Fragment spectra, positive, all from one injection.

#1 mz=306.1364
+++ over 20%: [70.0406; 125.0153 [C7H6Cl+]]
++ 5 to 20%: [306.1362 [precursor]]
Call: Likely formula C16H20ClN3O ([M+H]+, ion C16H21ClN3O+). Estimated probability 0.99. Retention 324 s.
Chance of each structure for C16H20ClN3O [M+H]+: 0.20 CC(C)(C1CC1)C(O)(Cn1cncn1)c1ccc(Cl)cc1; 0.80 not listed

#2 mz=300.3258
+++ over 20%: [300.3256 [precursor]; 244.2632 [C15H34NO+]; 62.0606 [C2H8NO+]; 57.0705 [C4H9+]]
++ 5 to 20%: [71.0861 [C5H11+]; 282.2784; 85.1017 [C6H13+]; 118.1228 [C6H16NO+]; 226.2523 [C15H32N+]]
+ up to 5%: [100.0758]
Call: Likely formula C19H41NO ([M+H]+, ion C19H42NO+). Likely class: Organonitrogen compounds. Estimated probability 0.95. Retention 330 s.

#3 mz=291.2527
+++ over 20%: [89.0601; 71.0861 [C5H11+]; 57.0705 [C4H9+]; 85.1016 [C6H13+]]
++ 5 to 20%: [151.0959 [C6H15O4+]; 133.0858; 70.0404]
+ up to 5%: [108.1489; 64.0550; 69.0706 [C5H9+]]
Call: Likely formula C16H34O4 ([M+H]+, ion C16H35O4+). Likely class: Organooxygen compounds. Estimated probability 0.97. Retention 340 s.
Chance of each structure for C16H34O4 [M+H]+: 0.54 2-[2-(2-decoxyethoxy)ethoxy]ethanol, CCCCCCCCCCOCCOCCOCCO; 0.46 not listed

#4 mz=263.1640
+++ over 20%: [123.0805 [C8H11O+]]
++ 5 to 20%: [95.0494 [C6H7O+]; 95.0858 [C7H11+]; 133.0643 [C9H9O+]; 101.9297; 102.9416; 69.0706 [C5H9+]]
Call: The ion is C16H23O3+. Estimated probability 0.97. Retention 343 s.

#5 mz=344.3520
+++ over 20%: [344.3525 [precursor]; 106.0864; 88.0763]
++ 5 to 20%: [57.0705 [C4H9+]; 71.0860 [C5H11+]; 70.0656; 85.1016 [C6H13+]; 154.9711; 265.8784]
Call: The ion is C21H46NO2+. Estimated probability 1.00. Retention 343 s.

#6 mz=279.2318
+++ over 20%: [67.0549 [C5H7+]; 95.0858 [C7H11+]; 81.0704 [C6H9+]; 85.1016 [C6H13+]; 57.0705 [C4H9+]; 113.0964 [C7H13O+]; 109.1015 [C8H13+]; 133.1013 [C10H13+]; 279.2312 [precursor]; 93.0705 [C7H9+]; 69.0704 [C5H9+]; 135.1166 [C10H15+]; 91.0545 [C7H7+]; 107.0856 [C8H11+]; 121.1010 [C9H13+]]
++ 5 to 20%: [123.1167 [C9H15+]; 127.1116 [C8H15O+]; 79.0546 [C6H7+]; 83.0859 [C6H11+]; 149.1322 [C11H17+]; 55.0548 [C4H7+]; 80.9485]
Call: The ion is C18H31O2+. Estimated probability 1.00. Retention 326 s.

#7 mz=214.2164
+++ over 20%: [214.2164 [precursor]; 88.0761 [C4H10NO+]]
++ 5 to 20%: [57.0705 [C4H9+]; 102.0915 [C5H12NO+]; 141.0003; 71.0859 [C5H11+]; 74.0604 [C3H8NO+]]
+ up to 5%: [158.0270; 95.0495; 116.1072 [C6H14NO+]; 85.1013 [C6H13+]; 149.9403; 169.1718; 107.9991; 69.0702 [C5H9+]]
Call: Likely formula C13H27NO ([M+H]+, ion C13H28NO+). Estimated probability 0.99. Retention 343 s.
Chance of each structure for C13H27NO [M+H]+: 0.50 Tridecanamide, CCCCCCCCCCCCC(N)=O; 0.50 not listed

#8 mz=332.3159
+++ over 20%: [332.3155 [precursor]; 284.2947 [C18H38NO+]; 88.0760 [C4H10NO+]; 74.0608 [C3H8NO+]]
++ 5 to 20%: [122.0815 [C4H12NO3+]; 57.0706 [C4H9+]; 56.0501 [C3H6N+]; 58.0658 [C3H8N+]; 71.0860 [C5H11+]; 85.1017 [C6H13+]; 303.3246; 118.0867 [C5H12NO2+]; 115.8561; 102.9870; 204.9195]
+ up to 5%: [105.9716]
Call: The ion is C19H42NO3+. Likely class: Organonitrogen compounds. Estimated probability 0.97. Retention 333 s.
Chance of each structure for C19H42NO3 [M]+: 0.14 CCCCCCCCCCCCCCC[N+](O)(CCO)CCO (in silico); 0.86 not listed

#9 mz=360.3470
+++ over 20%: [360.3472 [precursor]; 298.3102 [C19H40NO+]; 88.0761 [C4H10NO+]]
++ 5 to 20%: [102.0914 [C5H12NO+]; 70.0657 [C4H8N+]; 57.0706 [C4H9+]; 342.3374 [C21H44NO2+]]
+ up to 5%: [114.0722; 71.0860 [C5H11+]; 224.8877]
Call: Likely formula C21H45NO3 ([M+H]+, ion C21H46NO3+). Likely class: Organonitrogen compounds. Estimated probability 0.98. Retention 331 s.
Chance of each structure for C21H45NO3 [M+H]+: 0.22 CCCCCCCCCCCCCCCN(CCO)CCOCCO (in silico); 0.78 not listed

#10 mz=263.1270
+++ over 20%: [133.0648 [C9H9O+]]
++ 5 to 20%: [113.0598 [C6H9O2+]; 67.0547 [C5H7+]; 107.0855 [C8H11+]; 55.0548 [C4H7+]; 151.0754 [C9H11O2+]; 95.0494 [C6H7O+]; 83.0496 [C5H7O+]]
+ up to 5%: [224.8940; 57.0702 [C4H9+]]
Call: The ion is C15H19O4+. Likely class: Benzene and substituted derivatives. Estimated probability 1.00. Retention 327 s.

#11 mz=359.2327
+++ over 20%: [188.0705 [C11H10NO2+ (piece *C(Cc1c[nH]c2ccccc12)C(=O)O)]; 159.0916 [C10H11N2+ tryptophan immonium]; 146.0600 [C9H8NO+]]
++ 5 to 20%: [205.0967 [C11H13N2O2+ (piece *NC(Cc1c[nH]c2ccccc12)C(=O)O)]; 130.0645 [C9H8N+ indolylmethyl (quinolinium)]]
+ up to 5%: [71.0860; 57.0704; 132.0798]
Call: [M+H]+ of C10:0 N-Acyl Tryptophan (C21H30N2O3); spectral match. CCCCCCCCCC(=O)NC(Cc1c[nH]c2ccccc12)C(=O)O No standard was run, so an isomer is possible. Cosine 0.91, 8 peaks. Retention 330 s.

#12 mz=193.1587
+++ over 20%: [137.0960 [C9H13O+]; 193.1586 [precursor]; 135.1169 [C10H15+]; 95.0859 [C7H11+]; 109.1014 [C8H13+]; 107.0858 [C8H11+]; 83.0860 [C6H11+]; 119.0856 [C9H11+]; 133.1010 [C10H13+]; 175.1478 [C13H19+]; 81.0704 [C6H9+]; 93.0703 [C7H9+]; 69.0705 [C5H9+]; 123.0804 [C8H11O+]; 59.0498 [C3H7O+]]
++ 5 to 20%: [67.0547 [C5H7+]; 95.0491 [C6H7O+]; 57.0704 [C4H9+]; 151.1112 [C10H15O+]; 109.0649 [C7H9O+]; 105.0699 [C8H9+]; 123.1171 [C9H15+]]
Call: Likely formula C13H20O ([M+H]+, ion C13H21O+). Estimated probability 0.80. Retention 336 s.
Chance of each structure for C13H20O [M+H]+: 0.29 beta-ionone, CC(=O)C=CC1=C(C)CCCC1(C)C; 0.04 2-methyl-3-(2,6,6-trimethylcyclohex-2-en-1-yl)prop-2-enal, CC(C=O)=CC1C(C)=CCCC1(C)C; 0.04 3a,6-dimethyl-6a-propan-2-yl-3,4-dihydro-1H-pentalen-2-one, CC1=CCC2(C)CC(=O)CC12C(C)C; 0.03 CC(C)=C1CCC2(C)CC(=O)CC12C; 0.60 not listed

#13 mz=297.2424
+++ over 20%: [57.0705 [C4H9+]; 81.0704 [C6H9+]; 67.0549 [C5H7+]; 85.1017 [C6H13+]; 113.0962 [C7H13O+]; 95.0859 [C7H11+]; 109.1016 [C8H13+]; 69.0704 [C5H9+]; 93.0702 [C7H9+]; 107.0857 [C8H11+]; 135.1169 [C10H15+]; 127.1119 [C8H15O+]; 133.1012 [C10H13+]; 279.2312 [C18H31O2+]; 121.1012 [C9H13+]]
++ 5 to 20%: [79.0547 [C6H7+]; 283.0296; 119.0857 [C9H11+]; 83.0858 [C6H11+]; 97.0651 [C6H9O+]; 105.0704 [C8H9+]; 97.1013 [C7H13+]]
Call: The ion is C18H33O3+. Estimated probability 1.00. Retention 326 s.

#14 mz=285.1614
+++ over 20%: [173.0361 [C7H10O3P+]; 57.0705 [C4H9+]; 229.0984 [C11H18O3P+]]
++ 5 to 20%: [149.0182; 95.0496; 80.9483; 147.1166 [C11H15+]; 261.3268]
Call: Likely formula C15H25O3P ([M+H]+, ion C15H26O3P+). Likely class: Benzene and substituted derivatives. Estimated probability 0.96. Retention 342 s.
Chance of each structure for C15H25O3P [M+H]+: 0.32 (2,4-ditert-butylphenoxy)-methylphosphinic acid, CC(C)(C)c1ccc(OP(C)(=O)O)c(C(C)(C)C)c1; 0.18 (2,4-ditert-butylphenyl) methyl hydrogen phosphite, COP(O)Oc1ccc(C(C)(C)C)cc1C(C)(C)C; 0.50 not listed

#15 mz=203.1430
+++ over 20%: [203.1429 [precursor]; 157.1010 [C12H13+]; 69.0705 [C5H9+]; 119.0860 [C9H11+]; 143.0852 [C11H11+]; 185.1321 [C14H17+]; 145.1013 [C11H13+]; 95.0496 [C6H7O+]; 159.1164 [C12H15+]; 133.1010 [C10H13+]; 105.0701 [C8H9+]]
++ 5 to 20%: [107.0859 [C8H11+]; 81.0704 [C6H9+]; 161.0952 [C11H13O+]; 95.0856 [C7H11+]; 156.0938 [C12H12+•]; 175.1482 [C13H19+]; 142.0775 [C11H10+•]; 97.0652 [C6H9O+]; 170.1091 [C13H14+•]; 109.0649 [C7H9O+]; 121.1013 [C9H13+]]
Call: The ion is C14H19O+. Estimated probability 1.00. Retention 331 s.

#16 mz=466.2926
+++ over 20%: [325.2733 [C20H37O3+]; 69.0705 [C5H9+]]
++ 5 to 20%: [83.0857 [C6H11+]; 81.0700 [C6H9+]; 223.1465 [C10H24O3P+]; 57.0339 [C3H5O+]; 57.0704 [C4H9+]; 97.1011 [C7H13+]; 55.0548 [C4H7+]; 121.1009 [C9H13+]; 95.0856 [C7H11+]; 93.0702 [C7H9+]; 135.1160 [C10H15+]; 67.0546 [C5H7+]; 109.1009 [C8H13+]; 176.0725]
+ up to 5%: [107.0859 [C8H11+]; 302.7004; 267.8441; 224.8615; 61.0810; 59.0467]
Call: LPE 17:1, C22H44NO7P, [M+H]+; lysophosphatidylethanolamine by its class-specific fragments. Retention 328 s.

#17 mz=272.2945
+++ over 20%: [272.2944 [precursor]; 62.0607 [C2H8NO+]; 57.0705 [C4H9+]; 71.0861 [C5H11+]]
++ 5 to 20%: [85.1016 [C6H13+]]
+ up to 5%: [72.0814 [C4H10N+]]
Call: Likely formula C17H37NO ([M+H]+, ion C17H38NO+). Estimated probability 0.99. Retention 324 s.
Chance of each structure for C17H37NO [M+H]+: 0.12 CCCCCCCCCCCCCC(C)NCCO (in silico); 0.10 2-pentadecoxyethanamine, CCCCCCCCCCCCCCCOCCN; 0.78 not listed

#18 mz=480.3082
+++ over 20%: [339.2889 [C21H39O3+]; 69.0704 [C5H9+]; 83.0862 [C6H11+]; 95.0860 [C7H11+]]
++ 5 to 20%: [81.0703 [C6H9+]; 67.0549 [C5H7+]; 57.0342 [C3H5O+]; 97.1014 [C7H13+]; 57.0705 [C4H9+]; 55.0548 [C4H7+]; 121.1013 [C9H13+]; 109.1011 [C8H13+]; 74.0968 [C4H12N+]; 221.2554; 71.0861 [C5H11+]; 135.1167 [C10H15+]; 93.0701 [C7H9+]; 107.0856 [C8H11+]; 85.1016 [C6H13+]; 111.1169 [C8H15+]]
+ up to 5%: [149.1326 [C11H17+]; 265.2523 [C18H33O+]]
Call: LPE 18:1, C23H46NO7P, [M+H]+; lysophosphatidylethanolamine by its class-specific fragments. Retention 334 s.

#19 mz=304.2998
+++ over 20%: [304.2995 [precursor]; 91.0546 [C7H7+]; 212.2370 [C14H30N+]; 58.0658 [C3H8N+]]
++ 5 to 20%: [80.0501 [C5H6N+]]
Call: [M]+ of C21H38N: Benzododecinium, CCCCCCCCCCCC[N+](C)(C)Cc1ccccc1, or an isomer much like it. Likely class: Benzene and substituted derivatives. Estimated probability 0.96. Retention 336 s.
Chance of each structure for C21H38N [M]+: 0.96 Benzododecinium, CCCCCCCCCCCC[N+](C)(C)Cc1ccccc1; 0.04 not listed

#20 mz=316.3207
+++ over 20%: [316.3204 [precursor]; 106.0865]
++ 5 to 20%: [88.0761; 57.0705 [C4H9+]; 70.0657; 71.0861 [C5H11+]]
+ up to 5%: [298.3099 [C19H40NO+]; 85.1016 [C6H13+]; 102.0917; 188.1149]
Call: The ion is C19H42NO2+. Estimated probability 1.00. Retention 333 s.

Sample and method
Source: Bacillus subtilis
MS platform: Q Exactive HF
Preparation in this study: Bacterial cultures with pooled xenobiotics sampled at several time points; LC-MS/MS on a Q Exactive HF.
Run details: method: Q Exactive HF; time: time point 3
Dataset: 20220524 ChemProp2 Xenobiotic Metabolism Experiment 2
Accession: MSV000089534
